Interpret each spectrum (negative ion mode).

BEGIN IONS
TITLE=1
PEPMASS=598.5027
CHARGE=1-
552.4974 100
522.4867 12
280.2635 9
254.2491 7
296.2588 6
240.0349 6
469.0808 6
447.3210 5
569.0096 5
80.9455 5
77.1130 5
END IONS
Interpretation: The ion is C35H68NO6-. RT = 6.2 min Energy setting: 35.
Fragment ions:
254.2491 = C16H32NO-
280.2635 = C18H34NO-
296.2588 = C18H34NO2-
522.4867 = C33H64NO3- (loss of C2H4O3)
552.4974 = C34H66NO4- (loss of CH2O2)

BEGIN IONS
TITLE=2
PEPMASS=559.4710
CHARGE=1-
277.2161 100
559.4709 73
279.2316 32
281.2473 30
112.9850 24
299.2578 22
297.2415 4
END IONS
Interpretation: The ion is C36H63O4-. Class: Fatty Acyls. RT = 6.2 min Energy setting: 35.
Fragment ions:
277.2161 = C18H29O2-
279.2316 = C18H31O2-
281.2473 = C18H33O2-
297.2415 = C18H33O3-
299.2578 = C18H35O3-
559.4709 = C36H63O4- (precursor)

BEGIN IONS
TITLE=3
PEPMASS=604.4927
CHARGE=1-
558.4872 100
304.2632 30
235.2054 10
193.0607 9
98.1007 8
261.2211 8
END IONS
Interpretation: The ion is C37H66NO5-. RT = 6.2 min Energy setting: 35.
Fragment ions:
235.2054 = C16H27O-
261.2211 = C18H29O-
304.2632 = C20H34NO-
558.4872 = C36H64NO3- (loss of CH2O2)

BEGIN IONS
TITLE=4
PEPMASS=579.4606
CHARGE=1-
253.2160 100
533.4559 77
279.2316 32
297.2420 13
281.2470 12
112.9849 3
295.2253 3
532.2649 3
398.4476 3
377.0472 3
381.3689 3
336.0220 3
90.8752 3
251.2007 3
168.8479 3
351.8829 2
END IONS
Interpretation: The ion is C35H63O6-. Class: Fatty Acyls. RT = 6.2 min Energy setting: 35.
Fragment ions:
253.2160 = C16H29O2-
279.2316 = C18H31O2-
281.2470 = C18H33O2-
297.2420 = C18H33O3-
533.4559 = C34H61O4- (loss of CH2O2)

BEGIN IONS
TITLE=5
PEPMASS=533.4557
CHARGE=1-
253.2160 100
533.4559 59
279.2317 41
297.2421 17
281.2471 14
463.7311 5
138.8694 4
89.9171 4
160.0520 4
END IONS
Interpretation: The ion is C34H61O4-. Class: Fatty Acyls. RT = 6.2 min Energy setting: 35.
Fragment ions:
253.2160 = C16H29O2-
279.2317 = C18H31O2-
281.2471 = C18H33O2-
297.2421 = C18H33O3-
533.4559 = C34H61O4- (precursor)

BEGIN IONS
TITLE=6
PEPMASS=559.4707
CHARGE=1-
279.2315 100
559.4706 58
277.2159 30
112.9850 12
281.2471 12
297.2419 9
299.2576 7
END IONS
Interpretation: The ion is C36H63O4-. Class: Fatty Acyls. RT = 6.2 min Energy setting: 35.
Fragment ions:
277.2159 = C18H29O2-
279.2315 = C18H31O2-
281.2471 = C18H33O2-
297.2419 = C18H33O3-
299.2576 = C18H35O3-
559.4706 = C36H63O4- (precursor)

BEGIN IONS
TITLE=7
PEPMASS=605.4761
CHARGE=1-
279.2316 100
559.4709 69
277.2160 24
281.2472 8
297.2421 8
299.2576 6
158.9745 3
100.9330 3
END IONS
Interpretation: The ion is C37H65O6-. Class: Fatty Acyls. RT = 6.2 min Energy setting: 35.
Fragment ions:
277.2160 = C18H29O2-
279.2316 = C18H31O2-
281.2472 = C18H33O2-
297.2421 = C18H33O3-
299.2576 = C18H35O3-
559.4709 = C36H63O4- (loss of CH2O2)

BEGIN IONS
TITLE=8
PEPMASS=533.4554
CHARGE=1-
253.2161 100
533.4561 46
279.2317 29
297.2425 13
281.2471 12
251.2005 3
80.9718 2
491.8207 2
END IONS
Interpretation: The ion is C34H61O4-. Class: Fatty Acyls. RT = 6.2 min Energy setting: 35.
Fragment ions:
253.2161 = C16H29O2-
279.2317 = C18H31O2-
281.2471 = C18H33O2-
297.2425 = C18H33O3-
533.4561 = C34H61O4- (precursor)

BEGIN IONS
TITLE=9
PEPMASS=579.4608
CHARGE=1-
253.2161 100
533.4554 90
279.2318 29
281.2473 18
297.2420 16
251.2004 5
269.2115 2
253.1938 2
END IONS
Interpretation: The ion is C35H63O6-. Class: Fatty Acyls. RT = 6.3 min Energy setting: 35.
Fragment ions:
251.2004 = C16H27O2-
253.2161 = C16H29O2-
279.2318 = C18H31O2-
281.2473 = C18H33O2-
297.2420 = C18H33O3-
533.4554 = C34H61O4- (loss of CH2O2)

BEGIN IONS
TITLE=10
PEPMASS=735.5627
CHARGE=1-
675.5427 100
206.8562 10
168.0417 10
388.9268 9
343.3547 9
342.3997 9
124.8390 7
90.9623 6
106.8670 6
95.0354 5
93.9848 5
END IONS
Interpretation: SM 33:0;O2, C38H79N2O6P, [M+HCOO]-; sphingomyelin by its class-specific fragments. Sum composition; the individual chains are not resolved. RT = 6.3 min Energy setting: 35.
Fragment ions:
95.0354 = C2H7O4-
168.0417 = C4H11NO4P-
343.3547 = C22H47O2-
675.5427 = C37H76N2O6P- (loss of C2H4O2)

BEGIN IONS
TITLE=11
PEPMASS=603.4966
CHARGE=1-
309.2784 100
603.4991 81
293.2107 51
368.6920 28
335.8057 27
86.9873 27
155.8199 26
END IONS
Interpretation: The ion is C36H68NaO5-. This ion alone may not settle the call. RT = 6.3 min Energy setting: 35.

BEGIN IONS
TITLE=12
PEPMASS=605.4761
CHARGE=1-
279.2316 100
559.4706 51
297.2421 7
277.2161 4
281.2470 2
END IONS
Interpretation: The ion is C37H65O6-. Class: Fatty Acyls. RT = 6.3 min Energy setting: 35.
Fragment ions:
279.2316 = C18H31O2-
297.2421 = C18H33O3-
559.4706 = C36H63O4- (loss of CH2O2)

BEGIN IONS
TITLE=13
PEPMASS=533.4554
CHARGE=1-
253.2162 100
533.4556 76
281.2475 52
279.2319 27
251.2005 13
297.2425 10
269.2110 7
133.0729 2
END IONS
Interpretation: The ion is C34H61O4-. Class: Fatty Acyls. RT = 6.3 min Energy setting: 35.
Fragment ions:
251.2005 = C16H27O2-
253.2162 = C16H29O2-
269.2110 = C16H29O3-
279.2319 = C18H31O2-
281.2475 = C18H33O2-
297.2425 = C18H33O3-
533.4556 = C34H61O4- (precursor)

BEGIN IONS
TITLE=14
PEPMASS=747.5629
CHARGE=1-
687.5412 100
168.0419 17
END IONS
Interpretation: Fragments are those of a sphingomyelin. Mass fits SM 34:1;O2, C39H79N2O6P, as [M+HCOO]-. Sum composition; the individual chains are not resolved. RT = 6.3 min Energy setting: 35.
Fragment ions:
168.0419 = C4H11NO4P-
687.5412 = C38H76N2O6P- (loss of C2H4O2)

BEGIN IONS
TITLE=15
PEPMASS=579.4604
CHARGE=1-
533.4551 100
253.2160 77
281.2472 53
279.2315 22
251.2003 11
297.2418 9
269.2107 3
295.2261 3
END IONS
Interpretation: The ion is C35H63O6-. Class: Fatty Acyls. RT = 6.3 min Energy setting: 35.
Fragment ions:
251.2003 = C16H27O2-
253.2160 = C16H29O2-
279.2315 = C18H31O2-
281.2472 = C18H33O2-
297.2418 = C18H33O3-
533.4551 = C34H61O4- (loss of CH2O2)

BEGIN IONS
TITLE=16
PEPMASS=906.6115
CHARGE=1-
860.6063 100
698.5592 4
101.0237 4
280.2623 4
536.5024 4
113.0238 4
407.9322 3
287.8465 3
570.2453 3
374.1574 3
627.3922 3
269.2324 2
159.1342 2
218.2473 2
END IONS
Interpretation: The ion is C47H88NO15-. Class: Sphingolipids. RT = 6.3 min Energy setting: 35.
Fragment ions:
698.5592 = C40H76NO8-
860.6063 = C46H86NO13- (loss of CH2O2)

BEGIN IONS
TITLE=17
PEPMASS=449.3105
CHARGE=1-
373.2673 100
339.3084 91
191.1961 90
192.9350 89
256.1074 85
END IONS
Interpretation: Unassigned. RT = 6.3 min Energy setting: 35.

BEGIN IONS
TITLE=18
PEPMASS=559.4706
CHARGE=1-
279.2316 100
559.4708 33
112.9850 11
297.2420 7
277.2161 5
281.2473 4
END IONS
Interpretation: The ion is C36H63O4-. Class: Fatty Acyls. RT = 6.3 min Energy setting: 35.
Fragment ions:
277.2161 = C18H29O2-
279.2316 = C18H31O2-
281.2473 = C18H33O2-
297.2420 = C18H33O3-
559.4708 = C36H63O4- (precursor)

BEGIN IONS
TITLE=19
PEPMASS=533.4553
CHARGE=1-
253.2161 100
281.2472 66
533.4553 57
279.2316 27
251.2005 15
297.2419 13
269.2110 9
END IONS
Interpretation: The ion is C34H61O4-. Class: Fatty Acyls. RT = 6.4 min Energy setting: 35.
Fragment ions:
251.2005 = C16H27O2-
253.2161 = C16H29O2-
269.2110 = C16H29O3-
279.2316 = C18H31O2-
281.2472 = C18H33O2-
297.2419 = C18H33O3-
533.4553 = C34H61O4- (precursor)

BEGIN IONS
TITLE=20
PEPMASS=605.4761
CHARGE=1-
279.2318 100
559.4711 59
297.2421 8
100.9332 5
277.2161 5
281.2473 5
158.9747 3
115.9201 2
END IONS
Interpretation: The ion is C37H65O6-. Class: Fatty Acyls. RT = 6.4 min Energy setting: 35.
Fragment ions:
277.2161 = C18H29O2-
279.2318 = C18H31O2-
281.2473 = C18H33O2-
297.2421 = C18H33O3-
559.4711 = C36H63O4- (loss of CH2O2)

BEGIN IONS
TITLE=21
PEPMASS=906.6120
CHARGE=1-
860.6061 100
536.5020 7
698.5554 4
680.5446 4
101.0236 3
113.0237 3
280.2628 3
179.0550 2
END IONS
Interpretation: The ion is C47H88NO15-. Class: Sphingolipids. RT = 6.4 min Energy setting: 35.
Fragment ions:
536.5020 = C34H66NO3-
680.5446 = C40H74NO7-
698.5554 = C40H76NO8-
860.6061 = C46H86NO13- (loss of CH2O2)

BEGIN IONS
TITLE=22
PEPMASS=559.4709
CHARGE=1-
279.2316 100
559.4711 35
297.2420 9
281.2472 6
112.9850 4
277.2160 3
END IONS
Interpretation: The ion is C36H63O4-. Class: Fatty Acyls. RT = 6.4 min Energy setting: 35.
Fragment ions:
279.2316 = C18H31O2-
281.2472 = C18H33O2-
297.2420 = C18H33O3-
559.4711 = C36H63O4- (precursor)

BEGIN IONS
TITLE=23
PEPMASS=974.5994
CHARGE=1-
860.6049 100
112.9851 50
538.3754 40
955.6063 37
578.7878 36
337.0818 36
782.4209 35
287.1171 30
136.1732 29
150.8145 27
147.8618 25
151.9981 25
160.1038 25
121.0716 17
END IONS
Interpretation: No confident match or formula. RT = 6.4 min Energy setting: 35.

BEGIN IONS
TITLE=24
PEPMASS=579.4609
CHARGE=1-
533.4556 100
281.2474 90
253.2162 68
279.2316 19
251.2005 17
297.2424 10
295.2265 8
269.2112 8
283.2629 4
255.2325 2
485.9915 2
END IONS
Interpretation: The ion is C35H63O6-. Class: Fatty Acyls. RT = 6.4 min Energy setting: 35.
Fragment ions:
251.2005 = C16H27O2-
253.2162 = C16H29O2-
269.2112 = C16H29O3-
279.2316 = C18H31O2-
281.2474 = C18H33O2-
295.2265 = C18H31O3-
297.2424 = C18H33O3-
533.4556 = C34H61O4- (loss of CH2O2)

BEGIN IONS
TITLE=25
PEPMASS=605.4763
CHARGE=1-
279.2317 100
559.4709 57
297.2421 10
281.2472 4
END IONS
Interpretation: The ion is C37H65O6-. Class: Fatty Acyls. RT = 6.4 min Energy setting: 35.
Fragment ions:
279.2317 = C18H31O2-
281.2472 = C18H33O2-
297.2421 = C18H33O3-
559.4709 = C36H63O4- (loss of CH2O2)

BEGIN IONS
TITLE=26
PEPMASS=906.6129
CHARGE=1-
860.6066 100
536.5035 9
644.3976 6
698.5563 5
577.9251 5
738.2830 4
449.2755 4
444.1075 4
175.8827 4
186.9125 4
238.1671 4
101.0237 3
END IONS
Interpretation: The ion is C47H88NO15-. Class: Sphingolipids. RT = 6.5 min Energy setting: 35.
Fragment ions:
449.2755 = C22H41O9-
536.5035 = C34H66NO3-
644.3976 = C33H58NO11-
698.5563 = C40H76NO8-
860.6066 = C46H86NO13- (loss of CH2O2)

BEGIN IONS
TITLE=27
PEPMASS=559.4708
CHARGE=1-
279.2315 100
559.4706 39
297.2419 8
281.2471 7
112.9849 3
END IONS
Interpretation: The ion is C36H63O4-. Class: Fatty Acyls. RT = 6.5 min Energy setting: 35.
Fragment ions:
279.2315 = C18H31O2-
281.2471 = C18H33O2-
297.2419 = C18H33O3-
559.4706 = C36H63O4- (precursor)

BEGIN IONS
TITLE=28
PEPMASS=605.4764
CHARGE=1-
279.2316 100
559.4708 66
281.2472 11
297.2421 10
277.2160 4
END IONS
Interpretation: The ion is C37H65O6-. Class: Fatty Acyls. RT = 6.5 min Energy setting: 35.
Fragment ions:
279.2316 = C18H31O2-
281.2472 = C18H33O2-
297.2421 = C18H33O3-
559.4708 = C36H63O4- (loss of CH2O2)

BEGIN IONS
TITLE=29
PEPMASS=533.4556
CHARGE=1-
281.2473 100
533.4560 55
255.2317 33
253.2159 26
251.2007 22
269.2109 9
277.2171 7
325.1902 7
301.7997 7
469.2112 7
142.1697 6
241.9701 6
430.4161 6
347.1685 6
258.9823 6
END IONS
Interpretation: The ion is C34H61O4-. Class: Fatty Acyls. RT = 6.5 min Energy setting: 35.
Fragment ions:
251.2007 = C16H27O2-
253.2159 = C16H29O2-
255.2317 = C16H31O2-
269.2109 = C16H29O3-
277.2171 = C18H29O2-
281.2473 = C18H33O2-
533.4560 = C34H61O4- (precursor)

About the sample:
Sample origin: Homo sapiens
Instrument: Obitrap ID-X Tribrid
Run details: time: 872 days post-mortem; clinical group: deceased body donor; method: HILIC, negative ESI, metabolomics; material: tibial bone; decomposition stage: Skeletonised
Title: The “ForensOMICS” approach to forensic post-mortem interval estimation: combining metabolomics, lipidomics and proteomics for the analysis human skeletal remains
